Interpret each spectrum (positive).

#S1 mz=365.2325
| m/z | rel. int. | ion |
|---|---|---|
| 69.0705 | 30 | C5H9+ |
| 74.0971 | 28 |  |
| 81.0704 | 62 | C6H9+ |
| 93.0704 | 14 | C7H9+ |
| 95.0860 | 73 | C7H11+ |
| 97.0652 | 19 | C6H9O+ |
| 105.0703 | 20 | C8H9+ |
| 107.0858 | 15 | C8H11+ |
| 115.0756 | 28 | C6H11O2+ |
| 119.0856 | 20 | C9H11+ |
| 121.1014 | 19 |  |
| 125.0600 | 48 | C7H9O2+ |
| 133.1014 | 20 |  |
| 135.1170 | 14 | C10H15+ |
| 143.0704 | 34 | C7H11O3+ |
| 145.1013 | 34 | C11H13+ |
| 147.1169 | 33 | C11H15+ |
| 159.1170 | 35 | C12H15+ |
| 161.0819 | 12 | C7H13O4+ |
| 161.1326 | 21 | C12H17+ |
| 163.1481 | 29 | C12H19+ |
| 171.1170 | 39 | C13H15+ |
| 173.1324 | 26 | C13H17+ |
| 185.1327 | 12 | C14H17+ |
| 189.1275 | 29 | C13H17O+ |
| 205.1221 | 18 | C13H17O2+ |
| 213.1274 | 16 |  |
| 241.1948 | 48 | C18H25+ |
| 251.1795 | 31 | C19H23+ |
| 269.1899 | 100 | C19H25O+ |
| 270.1934 | 24 |  |
| 287.2005 | 87 | C19H27O2+ |
| 288.2041 | 26 |  |
| 297.1850 | 23 | C20H25O2+ |
| 305.2108 | 12 | C19H29O3+ |
| 315.1955 | 17 | C20H27O3+ |
Which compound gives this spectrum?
Composition C21H33O5+; not identified further. RT 507 s.

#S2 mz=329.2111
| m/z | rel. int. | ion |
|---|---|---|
| 69.0704 | 10 | C5H9+ |
| 81.0705 | 14 | C6H9+ |
| 95.0861 | 18 | C7H11+ |
| 107.0859 | 16 | C8H11+ |
| 109.1014 | 12 | C8H13+ |
| 119.0858 | 15 | C9H11+ |
| 121.1014 | 9 |  |
| 133.1013 | 10 |  |
| 145.1011 | 21 | C11H13+ |
| 147.0808 | 9 | C10H11O+ |
| 147.1174 | 12 | C11H15+ |
| 149.0960 | 9 | C10H13O+ |
| 157.1015 | 12 | C12H13+ |
| 159.1171 | 20 | C12H15+ |
| 171.1170 | 19 | C13H15+ |
| 173.1325 | 16 | C13H17+ |
| 183.1167 | 10 | C14H15+ |
| 185.1325 | 10 | C14H17+ |
| 187.1118 | 24 | C13H15O+ |
| 195.1167 | 9 | C15H15+ |
| 197.1326 | 12 | C15H17+ |
| 199.1119 | 9 | C14H15O+ |
| 209.1328 | 11 | C16H17+ |
| 213.1271 | 12 | C15H17O+ |
| 215.1426 | 9 | C15H19O+ |
| 217.1682 | 13 |  |
| 225.1637 | 10 | C17H21+ |
| 227.1790 | 9 | C17H23+ |
| 241.1945 | 18 |  |
| 251.1793 | 30 | C19H23+ |
| 253.1949 | 16 | C19H25+ |
| 269.1898 | 100 | C19H25O+ |
| 270.1929 | 20 |  |
| 271.2048 | 31 |  |
| 285.1838 | 9 |  |
| 329.2102 | 19 | C21H29O3+ (precursor) |
Identity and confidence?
Composition C21H29O3+; not identified further. RT 498 s.

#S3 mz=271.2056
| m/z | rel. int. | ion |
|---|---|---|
| 55.0550 | 15 | C4H7+ |
| 69.0705 | 21 | C5H9+ |
| 81.0705 | 46 | C6H9+ |
| 83.0859 | 14 | C6H11+ |
| 95.0861 | 35 | C7H11+ |
| 99.0809 | 18 | C6H11O+ |
| 105.0704 | 25 | C8H9+ |
| 107.0858 | 15 | C8H11+ |
| 109.1015 | 39 | C8H13+ |
| 119.0859 | 20 | C9H11+ |
| 131.0857 | 39 | C10H11+ |
| 143.0851 | 23 | C11H11+ |
| 145.1013 | 97 | C11H13+ |
| 147.1170 | 32 | C11H15+ |
| 149.0961 | 16 | C10H13O+ |
| 155.0856 | 18 | C12H11+ |
| 157.1013 | 46 | C12H13+ |
| 159.1171 | 47 | C12H15+ |
| 169.1008 | 35 | C13H13+ |
| 171.1170 | 67 | C13H15+ |
| 172.1210 | 17 |  |
| 173.1328 | 68 | C13H17+ |
| 183.1170 | 43 | C14H15+ |
| 185.1326 | 44 | C14H17+ |
| 187.1481 | 58 | C14H19+ |
| 197.1322 | 40 | C15H17+ |
| 211.1119 | 39 |  |
| 211.1479 | 34 | C16H19+ |
| 213.1632 | 17 | C16H21+ |
| 215.1429 | 21 | C15H19O+ |
| 227.1798 | 32 | C17H23+ |
| 229.1586 | 23 | C16H21O+ |
| 235.1481 | 27 |  |
| 253.1586 | 20 |  |
| 253.1946 | 45 |  |
| 271.2051 | 100 | C19H27O+ (precursor) |
What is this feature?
Composition C19H27O+; not identified further. RT 509 s.

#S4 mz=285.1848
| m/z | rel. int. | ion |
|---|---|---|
| 67.0548 | 8 | C5H7+ |
| 69.0705 | 10 | C5H9+ |
| 81.0703 | 11 | C6H9+ |
| 85.0651 | 8 | C5H9O+ |
| 95.0858 | 14 | C7H11+ |
| 105.0702 | 6 | C8H9+ |
| 107.0860 | 11 | C8H11+ |
| 109.1015 | 10 | C8H13+ |
| 113.0598 | 6 | C6H9O2+ |
| 119.0856 | 6 | C9H11+ |
| 131.0856 | 9 | C10H11+ |
| 133.1012 | 8 |  |
| 145.1010 | 11 | C11H13+ |
| 149.0599 | 7 | C9H9O2+ |
| 157.1006 | 6 | C12H13+ |
| 159.1171 | 11 | C12H15+ |
| 163.0754 | 14 | C10H11O2+ |
| 165.0910 | 37 | C10H13O2+ |
| 171.1171 | 10 | C13H15+ |
| 173.1321 | 13 | C13H17+ |
| 185.1324 | 8 | C14H17+ |
| 187.0757 | 10 | C12H11O2+ |
| 189.0908 | 6 | C12H13O2+ |
| 191.1063 | 12 | C12H15O2+ |
| 197.1324 | 8 | C15H17+ |
| 203.1065 | 100 | C13H15O2+ |
| 204.1100 | 14 |  |
| 205.1232 | 10 | C13H17O2+ |
| 215.1067 | 34 | C14H15O2+ |
| 216.1107 | 6 |  |
| 225.1638 | 7 | C17H21+ |
| 227.1792 | 7 | C17H23+ |
| 229.1217 | 8 |  |
| 239.1802 | 6 | C18H23+ |
| 243.1380 | 16 | C16H19O2+ |
| 285.1849 | 82 | C19H25O2+ (precursor) |
What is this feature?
Composition C19H25O2+; not identified further. RT 504 s.

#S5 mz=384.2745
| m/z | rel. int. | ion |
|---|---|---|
| 57.0705 | 13 | C4H9+ |
| 74.0971 | 73 |  |
| 81.0705 | 27 | C6H9+ |
| 83.0859 | 14 | C6H11+ |
| 95.0860 | 36 | C7H11+ |
| 105.0701 | 18 | C8H9+ |
| 107.0856 | 19 | C8H11+ |
| 109.1013 | 21 | C8H13+ |
| 119.0856 | 22 | C9H11+ |
| 121.1013 | 26 |  |
| 133.1012 | 67 |  |
| 135.1172 | 22 | C10H15+ |
| 139.1115 | 14 | C9H15O+ |
| 145.1009 | 17 | C11H13+ |
| 147.1169 | 70 | C11H15+ |
| 153.0526 | 26 |  |
| 159.1173 | 26 | C12H15+ |
| 161.0956 | 12 | C11H13O+ |
| 161.1322 | 23 | C12H17+ |
| 173.0964 | 44 | C12H13O+ |
| 173.1324 | 42 | C13H17+ |
| 187.1481 | 11 | C14H19+ |
| 193.1226 | 17 | C12H17O2+ |
| 207.1379 | 38 | C13H19O2+ |
| 243.2109 | 77 | C18H27+ |
| 244.2132 | 17 |  |
| 253.1953 | 25 | C19H25+ |
| 261.2212 | 48 | C18H29O+ |
| 271.2056 | 67 | C19H27O+ |
| 272.2075 | 12 |  |
| 289.2162 | 100 | C19H29O2+ |
| 290.2184 | 21 |  |
| 299.1993 | 13 |  |
| 303.2319 | 15 | C20H31O2+ |
| 357.2010 | 12 |  |
| 367.1871 | 18 |  |
What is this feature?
Composition C21H38NO5+; not identified further. RT 505 s.

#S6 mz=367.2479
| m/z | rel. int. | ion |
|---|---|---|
| 69.0704 | 20 | C5H9+ |
| 74.0970 | 80 |  |
| 81.0704 | 34 | C6H9+ |
| 83.0859 | 19 | C6H11+ |
| 93.0702 | 16 | C7H9+ |
| 95.0860 | 55 | C7H11+ |
| 97.1017 | 15 | C7H13+ |
| 105.0702 | 23 | C8H9+ |
| 107.0858 | 24 | C8H11+ |
| 109.1014 | 25 | C8H13+ |
| 119.0855 | 30 | C9H11+ |
| 121.1013 | 37 |  |
| 133.1012 | 64 |  |
| 134.1048 | 12 |  |
| 135.1169 | 29 | C10H15+ |
| 145.1015 | 22 | C11H13+ |
| 147.1168 | 75 | C11H15+ |
| 149.1324 | 23 | C11H17+ |
| 159.1167 | 20 | C12H15+ |
| 161.1326 | 29 | C12H17+ |
| 163.1119 | 17 | C11H15O+ |
| 173.1326 | 40 | C13H17+ |
| 187.1477 | 17 | C14H19+ |
| 197.1316 | 12 |  |
| 207.1380 | 20 | C13H19O2+ |
| 243.2111 | 44 | C18H27+ |
| 253.1950 | 24 | C19H25+ |
| 261.2205 | 30 |  |
| 271.2060 | 56 | C19H27O+ |
| 272.2090 | 15 |  |
| 277.2168 | 15 | C18H29O2+ |
| 289.2159 | 100 | C19H29O2+ |
| 290.2199 | 28 |  |
| 299.1985 | 14 |  |
| 307.2270 | 15 | C19H31O3+ |
| 351.1944 | 23 |  |
Best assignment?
Ion C21H35O5+, likely [M+H]+ of C21H34O5; structure open. Likely class: Prenol lipids. RT 504 s.

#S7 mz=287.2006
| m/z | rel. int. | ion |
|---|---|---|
| 59.0500 | 9 | C3H7O+ |
| 69.0705 | 15 | C5H9+ |
| 73.0654 | 9 | C4H9O+ |
| 81.0705 | 16 | C6H9+ |
| 90.9772 | 15 |  |
| 93.0704 | 12 | C7H9+ |
| 95.0861 | 19 | C7H11+ |
| 105.0702 | 12 | C8H9+ |
| 107.0859 | 13 | C8H11+ |
| 109.1014 | 25 | C8H13+ |
| 119.0859 | 14 | C9H11+ |
| 121.1013 | 10 |  |
| 131.0856 | 11 | C10H11+ |
| 133.1012 | 13 |  |
| 135.1168 | 9 | C10H15+ |
| 145.1012 | 19 | C11H13+ |
| 147.1169 | 12 | C11H15+ |
| 155.0852 | 8 | C12H11+ |
| 157.1012 | 7 | C12H13+ |
| 159.1168 | 19 | C12H15+ |
| 163.0754 | 30 | C10H11O2+ |
| 165.0911 | 100 | C10H13O2+ |
| 166.0940 | 10 |  |
| 171.1170 | 13 | C13H15+ |
| 173.1323 | 28 | C13H17+ |
| 185.1324 | 14 | C14H17+ |
| 187.1485 | 12 | C14H19+ |
| 191.1066 | 8 | C12H15O2+ |
| 199.1479 | 7 | C15H19+ |
| 205.1222 | 24 | C13H17O2+ |
| 217.1223 | 8 | C14H17O2+ |
| 225.1643 | 10 | C17H21+ |
| 227.1797 | 13 | C17H23+ |
| 241.1949 | 10 | C18H25+ |
| 269.1897 | 12 | C19H25O+ |
| 287.2003 | 57 | C19H27O2+ (precursor) |
Identity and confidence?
Composition C19H27O2+; not identified further. RT 501 s.

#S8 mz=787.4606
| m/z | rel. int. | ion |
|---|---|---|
| 59.0498 | 5 | C3H7O+ |
| 74.0969 | 4 |  |
| 206.0909 | 6 |  |
| 259.1292 | 5 |  |
| 273.1460 | 15 | C15H22NaO3+ |
| 329.2081 | 13 |  |
| 345.2041 | 5 | C19H30NaO4+ |
| 359.2189 | 23 |  |
| 360.2235 | 6 |  |
| 373.1980 | 5 |  |
| 387.2148 | 12 | C21H32NaO5+ |
| 388.2210 | 28 |  |
| 389.2243 | 8 |  |
| 405.2244 | 100 | C21H34NaO6+ |
| 405.2860 | 5 | C21H41O7+ |
| 406.2274 | 27 |  |
| 407.2292 | 4 |  |
Best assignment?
Composition C42H68NaO12+; not identified further. Likely class: Macrolides and analogues. RT 498 s.

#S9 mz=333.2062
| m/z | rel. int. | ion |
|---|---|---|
| 58.0657 | 21 |  |
| 69.0704 | 13 | C5H9+ |
| 74.0971 | 23 |  |
| 81.0707 | 23 | C6H9+ |
| 93.0701 | 17 | C7H9+ |
| 95.0859 | 22 | C7H11+ |
| 97.0650 | 11 | C6H9O+ |
| 105.0701 | 18 | C8H9+ |
| 107.0858 | 24 | C8H11+ |
| 109.1012 | 24 | C8H13+ |
| 119.0854 | 18 | C9H11+ |
| 121.1011 | 20 |  |
| 123.0806 | 11 | C8H11O+ |
| 123.1175 | 11 | C9H15+ |
| 125.0598 | 11 | C7H9O2+ |
| 131.0850 | 15 | C10H11+ |
| 133.1013 | 27 |  |
| 135.1166 | 10 | C10H15+ |
| 147.1166 | 16 | C11H15+ |
| 151.0755 | 33 | C9H11O2+ |
| 157.1015 | 12 | C12H13+ |
| 159.1165 | 19 | C12H15+ |
| 161.1324 | 12 | C12H17+ |
| 165.0909 | 12 | C10H13O2+ |
| 171.1159 | 12 |  |
| 173.1317 | 13 |  |
| 189.1271 | 12 | C13H17O+ |
| 191.1788 | 16 |  |
| 213.0677 | 12 |  |
| 213.1629 | 17 |  |
| 269.1895 | 15 |  |
| 273.1843 | 12 |  |
| 275.2004 | 15 | C18H27O2+ |
| 287.1993 | 12 |  |
| 315.1939 | 13 |  |
| 333.2057 | 100 | C20H29O4+ (precursor) |
What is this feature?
Composition C20H29O4+; not identified further. RT 507 s.
Candidates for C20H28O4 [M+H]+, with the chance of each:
- CC1=C(C=O)CC2C1(C)CCC(C)C2(C)CCC1=CC(=O)OC1O 6%
- CC1=C(C=O)CC2C1(C)CCC(C)C2(C)CCC(C=O)=CC(=O)O 4%
- other 90%

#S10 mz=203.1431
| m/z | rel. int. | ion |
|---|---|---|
| 55.0548 | 7 | C4H7+ |
| 69.0705 | 65 | C5H9+ |
| 73.0290 | 9 |  |
| 79.0547 | 8 | C6H7+ |
| 81.0705 | 15 | C6H9+ |
| 93.0702 | 14 | C7H9+ |
| 95.0495 | 33 | C6H7O+ |
| 95.0861 | 17 | C7H11+ |
| 97.0652 | 14 | C6H9O+ |
| 105.0703 | 33 | C8H9+ |
| 107.0857 | 24 | C8H11+ |
| 109.0650 | 7 | C7H9O+ |
| 113.9641 | 9 |  |
| 116.0530 | 11 |  |
| 119.0857 | 47 | C9H11+ |
| 121.0649 | 7 | C8H9O+ |
| 121.1012 | 13 |  |
| 123.0805 | 8 | C8H11O+ |
| 131.0859 | 19 | C10H11+ |
| 133.1015 | 21 |  |
| 142.0778 | 8 | C11H10+• |
| 143.0857 | 31 | C11H11+ |
| 145.1012 | 32 | C11H13+ |
| 147.0805 | 12 | C10H11O+ |
| 147.1170 | 7 | C11H15+ |
| 157.1013 | 52 | C12H13+ |
| 159.1167 | 46 | C12H15+ |
| 160.1205 | 7 |  |
| 161.0959 | 15 | C11H13O+ |
| 163.0748 | 7 |  |
| 170.1092 | 18 | C13H14+• |
| 173.1325 | 9 | C13H17+ |
| 175.1485 | 15 | C13H19+ |
| 185.1324 | 28 | C14H17+ |
| 186.1351 | 8 |  |
| 203.1429 | 100 | C14H19O+ (precursor) |
Identity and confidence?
Composition C14H19O+; not identified further. RT 504 s.

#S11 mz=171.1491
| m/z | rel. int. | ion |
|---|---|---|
| 55.0548 | 10 | C4H7+ |
| 57.0342 | 47 | C3H5O+ |
| 57.0704 | 5 | C4H9+ |
| 69.0704 | 4 | C5H9+ |
| 72.0451 | 87 | C3H6NO+ |
| 72.0813 | 5 | C4H10N+ |
| 83.0861 | 27 | C6H11+ |
| 86.0603 | 6 | C4H8NO+ |
| 87.0443 | 4 |  |
| 88.9527 | 7 |  |
| 89.0714 | 100 | C3H9N2O+ |
| 90.9036 | 11 |  |
| 97.0079 | 4 |  |
| 100.1124 | 5 | C6H14N+ |
| 105.0543 | 4 |  |
| 118.0651 | 9 |  |
| 122.0194 | 22 |  |
| 131.0739 | 5 |  |
| 131.0855 | 31 |  |
| 131.9296 | 11 |  |
| 132.0035 | 5 |  |
| 132.0655 | 7 |  |
| 132.0807 | 30 |  |
| 132.0903 | 4 |  |
| 143.0853 | 7 |  |
| 145.0894 | 5 |  |
| 145.1010 | 11 |  |
| 146.0812 | 30 |  |
| 148.0182 | 5 |  |
| 148.9771 | 5 |  |
| 149.9403 | 24 |  |
| 150.0142 | 27 |  |
| 156.0932 | 6 |  |
| 158.1096 | 5 |  |
| 159.1039 | 8 |  |
| 171.1493 | 88 | C9H19N2O+ (precursor) |
Best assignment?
Ion C9H19N2O+, likely [M+H]+ of C9H18N2O; structure open. RT 499 s.

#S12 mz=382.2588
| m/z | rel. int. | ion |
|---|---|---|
| 57.0704 | 16 | C4H9+ |
| 69.0707 | 19 | C5H9+ |
| 74.0970 | 100 |  |
| 81.0704 | 24 | C6H9+ |
| 95.0862 | 25 | C7H11+ |
| 97.1017 | 18 | C7H13+ |
| 99.0808 | 38 | C6H11O+ |
| 101.0600 | 16 | C5H9O2+ |
| 105.0701 | 17 | C8H9+ |
| 114.0916 | 71 |  |
| 119.0858 | 27 | C9H11+ |
| 121.1014 | 36 |  |
| 133.1012 | 29 |  |
| 145.1013 | 34 | C11H13+ |
| 147.1167 | 39 | C11H15+ |
| 159.1168 | 29 | C12H15+ |
| 161.1330 | 16 | C12H17+ |
| 171.1166 | 30 | C13H15+ |
| 173.1323 | 66 | C13H17+ |
| 175.1486 | 16 | C13H19+ |
| 183.1168 | 20 | C14H15+ |
| 185.1328 | 16 | C14H17+ |
| 187.1481 | 32 | C14H19+ |
| 227.1794 | 23 |  |
| 241.1951 | 16 | C18H25+ |
| 251.1802 | 21 | C19H23+ |
| 253.1949 | 25 | C19H25+ |
| 269.1898 | 60 | C19H25O+ |
| 270.1938 | 19 |  |
| 271.2053 | 62 | C19H27O+ |
| 275.2003 | 15 | C18H27O2+ |
| 287.2003 | 74 | C19H27O2+ |
| 288.2322 | 28 | C19H30NO+ |
| 313.1397 | 31 |  |
| 341.1374 | 19 |  |
| 367.1899 | 24 |  |
What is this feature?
Composition C21H36NO5+; not identified further. RT 502 s.

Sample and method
Source given for the study: environmental samples
Acquired on: Q Exactive HF
Preparation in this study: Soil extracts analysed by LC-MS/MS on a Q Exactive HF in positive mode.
Material: forest soil
Method: positive mode LC-MS/MS, Q Exactive HF
Setting: forest
Title: Tuebingen Forest Soil Meta-Metabolome
